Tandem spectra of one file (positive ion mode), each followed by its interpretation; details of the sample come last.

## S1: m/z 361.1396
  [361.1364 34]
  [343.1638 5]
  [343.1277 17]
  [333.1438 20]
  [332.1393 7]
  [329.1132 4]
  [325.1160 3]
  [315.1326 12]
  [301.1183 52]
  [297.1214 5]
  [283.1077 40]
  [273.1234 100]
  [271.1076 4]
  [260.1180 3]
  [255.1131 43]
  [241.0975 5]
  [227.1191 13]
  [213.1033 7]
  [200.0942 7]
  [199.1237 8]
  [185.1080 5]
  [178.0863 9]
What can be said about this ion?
The ion is C18H21N2O6+. Elutes at 4.5 min.
Peaks:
  m/z 178.0863 C10H12NO2+
  m/z 185.1080 C12H13N2+
  m/z 199.1237 C13H15N2+
  m/z 241.0975 C14H13N2O2+
  m/z 255.1131 C15H15N2O2+
  m/z 273.1234 C15H17N2O3+ (C3H4O3 lost)
  m/z 283.1077 C16H15N2O3+ (C2H6O3 lost)
  m/z 301.1183 C16H17N2O4+ (C2H4O2 lost)
  m/z 329.1132 C17H17N2O5+ (CH4O lost)
  m/z 333.1438 C17H21N2O5+ (CO lost)
  m/z 343.1277 C18H19N2O5+ (H2O lost)
  m/z 361.1364 C18H21N2O6+ precursor

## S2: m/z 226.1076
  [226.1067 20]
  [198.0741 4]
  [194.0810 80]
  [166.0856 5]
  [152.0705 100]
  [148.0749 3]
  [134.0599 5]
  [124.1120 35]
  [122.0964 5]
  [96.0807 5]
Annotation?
Ion C11H16NO4+, likely [M+H]+ of C11H15NO4; structure open. Elutes at 4.5 min.
Peaks:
  m/z 96.0807 C6H10N+
  m/z 122.0964 C8H12N+
  m/z 124.1120 C8H14N+
  m/z 134.0599 C8H8NO+ (C3H8O3 lost)
  m/z 152.0705 C8H10NO2+ (C3H6O2 lost)
  m/z 166.0856 C9H12NO2+ (C2H4O2 lost)
  m/z 194.0810 C10H12NO3+ (CH4O lost)
  m/z 226.1067 C11H16NO4+ precursor

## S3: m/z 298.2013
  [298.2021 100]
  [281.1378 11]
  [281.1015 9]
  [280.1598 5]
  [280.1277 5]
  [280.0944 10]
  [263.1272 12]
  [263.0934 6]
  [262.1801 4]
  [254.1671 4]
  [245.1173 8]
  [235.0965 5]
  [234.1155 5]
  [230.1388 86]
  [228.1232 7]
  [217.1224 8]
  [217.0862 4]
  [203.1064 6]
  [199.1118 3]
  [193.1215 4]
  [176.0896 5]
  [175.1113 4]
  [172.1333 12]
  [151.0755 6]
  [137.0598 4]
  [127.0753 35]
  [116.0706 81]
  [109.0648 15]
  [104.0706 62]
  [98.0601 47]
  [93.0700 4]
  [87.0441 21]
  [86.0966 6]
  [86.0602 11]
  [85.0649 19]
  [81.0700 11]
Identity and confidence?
The ion is C16H28NO4+. Elutes at 4.5 min.
Peaks:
  m/z 81.0700 C6H9+
  m/z 85.0649 C5H9O+
  m/z 86.0602 C4H8NO+
  m/z 86.0966 C5H12N+
  m/z 87.0441 C4H7O2+
  m/z 93.0700 C7H9+
  m/z 98.0601 C5H8NO+
  m/z 104.0706 C4H10NO2+
  m/z 109.0648 C7H9O+
  m/z 116.0706 C5H10NO2+
  m/z 127.0753 C7H11O2+
  m/z 137.0598 C8H9O2+
  m/z 151.0755 C9H11O2+
  m/z 172.1333 C9H18NO2+
  m/z 193.1215 C12H17O2+
  m/z 203.1064 C13H15O2+ (C3H13NO2 lost)
  m/z 217.1224 C14H17O2+ (C2H11NO2 lost)
  m/z 228.1232 C11H18NO4+ (C5H10 lost)
  m/z 230.1388 C11H20NO4+ (C5H8 lost)
  m/z 262.1801 C16H24NO2+ (2 H2O lost)
  m/z 298.2021 C16H28NO4+ precursor

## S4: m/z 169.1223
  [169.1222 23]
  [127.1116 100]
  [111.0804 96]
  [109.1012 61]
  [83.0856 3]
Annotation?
The ion is C10H17O2+. Elutes at 4.6 min.
Peaks:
  m/z 109.1012 C8H13+ (C2H4O2 lost)
  m/z 111.0804 C7H11O+ (C3H6O lost)
  m/z 127.1116 C8H15O+ (C2H2O lost)
  m/z 169.1222 C10H17O2+ precursor

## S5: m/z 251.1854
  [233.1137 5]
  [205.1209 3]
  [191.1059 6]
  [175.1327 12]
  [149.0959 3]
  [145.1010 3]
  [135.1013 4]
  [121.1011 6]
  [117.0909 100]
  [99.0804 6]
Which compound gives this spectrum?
Ion C12H27O5+, likely [M+H]+ of C12H26O5; structure open. Class: Organooxygen compounds. Elutes at 4.6 min.
Peaks:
  m/z 99.0804 C6H11O+
  m/z 117.0909 C6H13O2+
  m/z 135.1013 C6H15O3+
  m/z 175.1327 C9H19O3+ (C3H8O2 lost)

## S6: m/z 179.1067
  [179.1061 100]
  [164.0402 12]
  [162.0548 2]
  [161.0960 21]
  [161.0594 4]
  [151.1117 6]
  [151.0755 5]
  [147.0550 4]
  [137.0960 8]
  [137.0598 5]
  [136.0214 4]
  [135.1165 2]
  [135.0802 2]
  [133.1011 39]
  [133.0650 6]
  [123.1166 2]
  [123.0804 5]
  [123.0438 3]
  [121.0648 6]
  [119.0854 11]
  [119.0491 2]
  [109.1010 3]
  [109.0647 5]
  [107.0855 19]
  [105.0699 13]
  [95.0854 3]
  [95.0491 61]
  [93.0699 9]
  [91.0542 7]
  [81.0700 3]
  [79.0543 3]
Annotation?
The ion is C11H15O2+. Elutes at 4.6 min.
Peaks:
  m/z 79.0543 C6H7+
  m/z 81.0700 C6H9+ (C5H6O2 lost)
  m/z 91.0542 C7H7+ (C4H8O2 lost)
  m/z 93.0699 C7H9+ (C4H6O2 lost)
  m/z 95.0491 C6H7O+ (C5H8O lost)
  m/z 95.0854 C7H11+ (C4H4O2 lost)
  m/z 105.0699 C8H9+ (C3H6O2 lost)
  m/z 107.0855 C8H11+ (C3H4O2 lost)
  m/z 109.0647 C7H9O+ (C4H6O lost)
  m/z 109.1010 C8H13+ (C3H2O2 lost)
  m/z 119.0854 C9H11+ (C2H4O2 lost)
  m/z 121.0648 C8H9O+ (C3H6O lost)
  m/z 123.0438 C7H7O2+ (C4H8 lost)
  m/z 133.0650 C9H9O+ (C2H6O lost)
  m/z 137.0598 C8H9O2+ (C3H6 lost)
  m/z 137.0960 C9H13O+ (C2H2O lost)
  m/z 151.0755 C9H11O2+ (C2H4 lost)
  m/z 151.1117 C10H15O+ (CO lost)
  m/z 161.0960 C11H13O+ (H2O lost)
  m/z 179.1061 C11H15O2+ precursor

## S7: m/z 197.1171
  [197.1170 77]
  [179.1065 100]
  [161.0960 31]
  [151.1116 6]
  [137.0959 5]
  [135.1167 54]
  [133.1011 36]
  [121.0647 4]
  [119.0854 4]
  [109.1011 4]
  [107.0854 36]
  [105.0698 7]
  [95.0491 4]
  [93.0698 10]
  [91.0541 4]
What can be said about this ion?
[M+H]+, C11H16O3, CC1(C)CC(O)CC2(C)OC(=O)C=C12, Loliolide [level 2]. Belongs to Organoheterocyclic compounds / Benzofurans. Elutes at 4.6 min.
Peaks:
  m/z 91.0541 C7H7+
  m/z 93.0698 C7H9+
  m/z 95.0491 C6H7O+
  m/z 105.0698 C8H9+ (C3H8O3 lost)
  m/z 107.0854 C8H11+ (C3H6O3 lost)
  m/z 109.1011 C8H13+ (C3H4O3 lost)
  m/z 119.0854 C9H11+ (C2H6O3 lost)
  m/z 121.0647 C8H9O+ (C3H8O2 lost)
  m/z 135.1167 C10H15+ (CH2O3 lost)
  m/z 137.0959 C9H13O+ (C2H4O2 lost)
  m/z 151.1116 C10H15O+ (CH2O2 lost)
  m/z 161.0960 C11H13O+ (2 H2O lost)
  m/z 179.1065 C11H15O2+ (H2O lost)
  m/z 197.1170 C11H17O3+ precursor

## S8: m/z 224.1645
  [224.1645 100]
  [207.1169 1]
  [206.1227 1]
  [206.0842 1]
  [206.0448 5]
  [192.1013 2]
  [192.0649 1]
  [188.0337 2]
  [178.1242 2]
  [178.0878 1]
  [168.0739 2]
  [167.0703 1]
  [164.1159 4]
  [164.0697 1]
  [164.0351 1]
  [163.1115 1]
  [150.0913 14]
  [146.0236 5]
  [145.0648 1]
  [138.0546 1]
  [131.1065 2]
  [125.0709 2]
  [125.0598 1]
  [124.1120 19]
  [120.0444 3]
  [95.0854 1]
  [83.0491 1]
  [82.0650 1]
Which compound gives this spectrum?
Ion C13H22NO2+, likely [M+H]+ of C13H21NO2; structure open. Elutes at 4.6 min.
Peaks:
  m/z 83.0491 C5H7O+
  m/z 120.0444 C7H6NO+
  m/z 124.1120 C8H14N+
  m/z 125.0598 C7H9O2+ (C6H13N lost)
  m/z 131.1065 C7H15O2+ (C6H7N lost)
  m/z 138.0546 C7H8NO2+ (C6H14 lost)
  m/z 150.0913 C9H12NO+ (C4H10O lost)
  m/z 163.1115 C11H15O+ (C2H7NO lost)
  m/z 224.1645 C13H22NO2+ precursor

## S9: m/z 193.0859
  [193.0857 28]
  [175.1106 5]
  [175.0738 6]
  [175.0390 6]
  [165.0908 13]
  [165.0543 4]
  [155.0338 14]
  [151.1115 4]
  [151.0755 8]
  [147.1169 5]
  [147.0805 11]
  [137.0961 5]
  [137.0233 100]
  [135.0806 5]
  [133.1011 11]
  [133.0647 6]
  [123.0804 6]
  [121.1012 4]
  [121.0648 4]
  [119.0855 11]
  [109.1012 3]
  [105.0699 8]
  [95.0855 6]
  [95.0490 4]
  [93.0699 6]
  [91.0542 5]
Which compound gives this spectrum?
The ion is C11H13O3+. Elutes at 4.6 min.
Peaks:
  m/z 91.0542 C7H7+
  m/z 93.0699 C7H9+
  m/z 95.0490 C6H7O+ (C5H6O2 lost)
  m/z 95.0855 C7H11+ (C4H2O3 lost)
  m/z 105.0699 C8H9+ (C3H4O3 lost)
  m/z 119.0855 C9H11+ (C2H2O3 lost)
  m/z 133.0647 C9H9O+ (C2H4O2 lost)
  m/z 137.0233 C7H5O3+ (C4H8 lost)
  m/z 137.0961 C9H13O+ (C2O2 lost)
  m/z 147.0805 C10H11O+ (CH2O2 lost)
  m/z 151.0755 C9H11O2+ (C2H2O lost)
  m/z 165.0908 C10H13O2+ (CO lost)
  m/z 193.0857 C11H13O3+ precursor

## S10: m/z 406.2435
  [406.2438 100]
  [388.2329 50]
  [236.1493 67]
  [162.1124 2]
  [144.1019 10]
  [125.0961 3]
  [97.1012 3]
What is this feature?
Ion C19H36NO8+, likely [M+H]+ of C19H35NO8; structure open. Class: Fatty Acyls. Elutes at 4.6 min.
Peaks:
  m/z 97.1012 C7H13+
  m/z 125.0961 C8H13O+
  m/z 144.1019 C7H14NO2+
  m/z 236.1493 C10H22NO5+
  m/z 388.2329 C19H34NO7+ (H2O lost)
  m/z 406.2438 C19H36NO8+ precursor

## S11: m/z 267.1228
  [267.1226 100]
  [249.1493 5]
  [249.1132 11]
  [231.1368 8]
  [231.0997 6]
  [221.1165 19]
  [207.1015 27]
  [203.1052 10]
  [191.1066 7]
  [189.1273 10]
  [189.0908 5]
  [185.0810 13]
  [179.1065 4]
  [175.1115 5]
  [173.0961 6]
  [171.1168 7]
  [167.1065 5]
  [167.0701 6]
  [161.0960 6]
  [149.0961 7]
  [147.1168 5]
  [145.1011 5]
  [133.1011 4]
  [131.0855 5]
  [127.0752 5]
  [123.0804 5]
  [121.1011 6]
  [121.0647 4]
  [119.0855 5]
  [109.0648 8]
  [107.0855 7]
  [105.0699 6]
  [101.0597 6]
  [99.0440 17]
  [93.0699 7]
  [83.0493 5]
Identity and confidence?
The ion is C14H19O5+. Elutes at 4.7 min.
Peaks:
  m/z 83.0493 C5H7O+
  m/z 93.0699 C7H9+
  m/z 99.0440 C5H7O2+
  m/z 101.0597 C5H9O2+
  m/z 105.0699 C8H9+
  m/z 107.0855 C8H11+
  m/z 109.0648 C7H9O+
  m/z 119.0855 C9H11+
  m/z 121.0647 C8H9O+
  m/z 127.0752 C7H11O2+
  m/z 131.0855 C10H11+
  m/z 145.1011 C11H13+
  m/z 147.1168 C11H15+
  m/z 149.0961 C10H13O+
  m/z 161.0960 C11H13O+
  m/z 167.0701 C9H11O3+
  m/z 167.1065 C10H15O2+
  m/z 171.1168 C13H15+ (CH4O5 lost)
  m/z 173.0961 C12H13O+ (C2H6O4 lost)
  m/z 175.1115 C12H15O+ (C2H4O4 lost)
  m/z 179.1065 C11H15O2+ (C3H4O3 lost)
  m/z 185.0810 C9H13O4+ (C5H6O lost)
  m/z 189.0908 C12H13O2+ (C2H6O3 lost)
  m/z 189.1273 C13H17O+ (CH2O4 lost)
  m/z 191.1066 C12H15O2+ (C2H4O3 lost)
  m/z 207.1015 C12H15O3+ (C2H4O2 lost)
  m/z 221.1165 C13H17O3+ (CH2O2 lost)
  m/z 267.1226 C14H19O5+ precursor

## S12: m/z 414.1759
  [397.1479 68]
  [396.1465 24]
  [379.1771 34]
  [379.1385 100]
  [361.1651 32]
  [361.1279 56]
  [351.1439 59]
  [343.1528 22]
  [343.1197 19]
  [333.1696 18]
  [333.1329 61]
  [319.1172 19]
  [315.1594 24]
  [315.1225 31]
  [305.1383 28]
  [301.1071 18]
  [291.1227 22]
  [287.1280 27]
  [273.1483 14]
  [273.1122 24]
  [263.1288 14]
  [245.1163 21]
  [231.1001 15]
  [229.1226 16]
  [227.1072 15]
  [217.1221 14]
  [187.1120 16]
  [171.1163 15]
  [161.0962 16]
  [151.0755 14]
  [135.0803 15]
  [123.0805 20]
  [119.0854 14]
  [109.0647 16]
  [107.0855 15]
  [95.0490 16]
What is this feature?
Ion C19H28NO9+, likely [M+NH4]+ of C19H24O9; structure open. Elutes at 4.7 min.
Peaks:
  m/z 95.0490 C6H7O+
  m/z 107.0855 C8H11+
  m/z 109.0647 C7H9O+
  m/z 119.0854 C9H11+
  m/z 151.0755 C9H11O2+
  m/z 161.0962 C11H13O+
  m/z 171.1163 C13H15+
  m/z 187.1120 C13H15O+
  m/z 217.1221 C14H17O2+
  m/z 227.1072 C15H15O2+
  m/z 229.1226 C15H17O2+
  m/z 245.1163 C15H17O3+
  m/z 273.1122 C16H17O4+
  m/z 273.1483 C17H21O3+
  m/z 287.1280 C17H19O4+
  m/z 291.1227 C16H19O5+
  m/z 301.1071 C17H17O5+
  m/z 305.1383 C17H21O5+
  m/z 315.1225 C18H19O5+ (CH9NO4 lost)
  m/z 319.1172 C17H19O6+ (C2H9NO3 lost)
  m/z 333.1329 C18H21O6+ (CH7NO3 lost)
  m/z 351.1439 C18H23O7+ (CH5NO2 lost)
  m/z 361.1279 C19H21O7+ (2 H2O + NH3 lost)
  m/z 379.1385 C19H23O8+ (H2O + NH3 lost)

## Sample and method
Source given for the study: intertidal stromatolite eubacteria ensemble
Mass spectrometer: Q Exactive
Study design: Dissolved organic matter in water from an intertidal stromatolite barrage pool was profiled at ten flagged sites over two days. The data pair with extracts of stromatolite substrate cores from the same site. Site S9 is marine water.
Setting: stromatolite barrage pool
Site: S6
Extract: methanol (100%)
Material: pool water (dissolved organic matter)
Method: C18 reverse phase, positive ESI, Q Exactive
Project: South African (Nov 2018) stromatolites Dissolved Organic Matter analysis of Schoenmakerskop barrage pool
